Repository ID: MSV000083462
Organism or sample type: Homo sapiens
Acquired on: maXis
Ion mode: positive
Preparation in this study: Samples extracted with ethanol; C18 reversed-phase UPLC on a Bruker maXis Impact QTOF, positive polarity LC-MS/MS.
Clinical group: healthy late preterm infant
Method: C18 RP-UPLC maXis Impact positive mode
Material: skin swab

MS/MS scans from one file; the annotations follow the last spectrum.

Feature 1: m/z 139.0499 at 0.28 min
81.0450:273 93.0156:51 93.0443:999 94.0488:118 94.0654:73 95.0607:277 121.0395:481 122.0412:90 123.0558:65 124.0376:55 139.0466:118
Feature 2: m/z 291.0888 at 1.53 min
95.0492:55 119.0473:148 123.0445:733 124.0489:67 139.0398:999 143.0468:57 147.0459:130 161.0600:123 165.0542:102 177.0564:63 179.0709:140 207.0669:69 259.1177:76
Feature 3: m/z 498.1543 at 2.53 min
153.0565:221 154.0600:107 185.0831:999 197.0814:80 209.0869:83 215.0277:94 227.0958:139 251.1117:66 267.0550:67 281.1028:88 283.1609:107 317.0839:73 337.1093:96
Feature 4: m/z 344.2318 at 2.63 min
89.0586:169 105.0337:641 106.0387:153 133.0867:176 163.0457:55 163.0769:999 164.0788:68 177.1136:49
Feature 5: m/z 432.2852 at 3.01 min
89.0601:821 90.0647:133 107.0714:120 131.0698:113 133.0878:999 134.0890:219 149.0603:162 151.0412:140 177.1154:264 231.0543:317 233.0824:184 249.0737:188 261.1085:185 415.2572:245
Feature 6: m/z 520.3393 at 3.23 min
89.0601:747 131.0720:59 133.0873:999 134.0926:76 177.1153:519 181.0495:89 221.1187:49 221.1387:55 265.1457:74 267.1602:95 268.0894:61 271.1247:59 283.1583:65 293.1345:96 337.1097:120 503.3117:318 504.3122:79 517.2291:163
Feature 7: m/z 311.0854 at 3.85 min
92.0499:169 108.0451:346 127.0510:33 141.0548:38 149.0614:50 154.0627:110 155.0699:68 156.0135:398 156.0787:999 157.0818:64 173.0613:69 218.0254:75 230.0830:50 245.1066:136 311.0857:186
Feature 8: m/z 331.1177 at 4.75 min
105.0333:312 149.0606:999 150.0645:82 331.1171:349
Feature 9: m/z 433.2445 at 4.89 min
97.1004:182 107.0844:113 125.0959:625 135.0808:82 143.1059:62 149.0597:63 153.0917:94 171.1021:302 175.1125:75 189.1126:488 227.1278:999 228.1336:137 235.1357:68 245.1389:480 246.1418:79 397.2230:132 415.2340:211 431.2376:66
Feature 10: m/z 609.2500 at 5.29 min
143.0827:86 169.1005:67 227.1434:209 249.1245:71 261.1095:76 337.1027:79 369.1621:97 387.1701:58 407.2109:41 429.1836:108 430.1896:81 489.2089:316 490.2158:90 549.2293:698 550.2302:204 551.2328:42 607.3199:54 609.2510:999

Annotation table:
1 (139.0499): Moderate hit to Urocanic acid, O=C(O)C=Cc1c[nH]cn1; C6H6N2O2 as [M+H]+. The formula is firmer than the structure. Belongs to Azoles.
Peak assignments: 93.0443 C5H5N2+ (CH2O2 lost) | 95.0607 C5H7N2+ (CO2 lost) | 121.0395 C6H5N2O+ (H2O lost)
2 (291.0888): epicatechin, C15H14O6, [M+H]+, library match (level 2). SMILES Oc1cc(O)c2c(c1)OC(c1ccc(O)c(O)c1)C(O)C2 Alternative with the same formula: 3`,4,4`,5,7-Pentahydroxyflavan (Oc1cc(O)c2c(c1)OC(c1ccc(O)c(O)c1)CC2O).
Peak assignments: 95.0492 C6H7O+ | 123.0445 C7H7O2+ | 139.0398 C7H7O3+ | 147.0459 C9H7O2+ | 161.0600 C10H9O2+ | 165.0542 C9H9O3+ | 177.0564 C10H9O3+ | 179.0709 C10H11O3+ | 207.0669 C11H11O4+ (C4H4O2 lost)
3 (498.1543): Composition C19H29N3NaO9S+; not identified further. This ion alone may not settle the call. Confidence 0.93.
Peak assignments: 197.0814 C10H13O4+ | 227.0958 C8H19O5S+
4 (344.2318): [M+NH4]+ of C14H30O8: heptaethylene glycol, OCCOCCOCCOCCOCCOCCOCCO.
Peak assignments: 89.0586 C4H9O2+ | 105.0337 C7H5O+ | 133.0867 C6H13O3+ | 163.0769 C10H11O2+ | 177.1136 C8H17O4+
Structure candidates for C14H30O8 [M+NH4]+, most likely first: heptaethylene glycol, OCCOCCOCCOCCOCCOCCOCCO: 0.95 | not listed: 0.05
5 (432.2852): Composition C18H42NO10+; not identified further. Class: Organooxygen compounds. Confidence 1.00.
Peak assignments: 89.0601 C4H9O2+ | 107.0714 C4H11O3+ | 131.0698 C6H11O3+ | 133.0878 C6H13O3+ | 149.0603 C9H9O2+ | 415.2572 C18H39O10+ (NH3 lost)
6 (520.3393): Composition C22H50NO12+; not identified further. Class: Organooxygen compounds.
Peak assignments: 89.0601 C4H9O2+ | 131.0720 C6H11O3+ | 133.0873 C6H13O3+ | 181.0495 C9H9O4+ | 221.1187 C13H17O3+ | 221.1387 C10H21O5+ | 265.1457 C15H21O4+ | 267.1602 C15H23O4+ | 503.3117 C22H47O12+ (NH3 lost)
7 (311.0854): No annotation.
8 (331.1177): C18H19O6+; most likely C18H18O6 as [M+H]+. No structure assigned. Class: Benzene and substituted derivatives.
Peak assignments: 105.0333 C7H5O+ | 149.0606 C9H9O2+ | 331.1171 precursor
Structure candidates for C18H18O6 [M+H]+, most likely first: O=C(OCCOOCCOC(=O)c1ccccc1)c1ccccc1 (in silico): 0.11 | O=C(OCCOCCOC(=O)c1ccccc1O)c1ccccc1 (in silico): 0.04 | not listed: 0.85
9 (433.2445): Tentative composition C21H37O9+.
Peak assignments: 97.1004 C7H13+ | 107.0844 C8H11+ | 125.0959 C8H13O+ | 135.0808 C9H11O+ | 143.1059 C8H15O2+ | 149.0597 C9H9O2+ | 153.0917 C9H13O2+ | 171.1021 C9H15O3+ | 175.1125 C12H15O+ | 189.1126 C9H17O4+ | 227.1278 C12H19O4+ | 235.1357 C14H19O3+ | 245.1389 C12H21O5+ | 397.2230 C21H33O7+ (2 H2O lost) | 415.2340 C21H35O8+ (H2O lost)
10 (609.2500): C28H42NaO13+; most likely C28H42O13 as [M+Na]+. No structure assigned.
Peak assignments: 249.1245 C16H18NaO+ | 387.1701 C18H27O9+ | 407.2109 C22H31O7+ | 549.2293 C26H38NaO11+ (C2H4O2 lost) | 609.2510 precursor
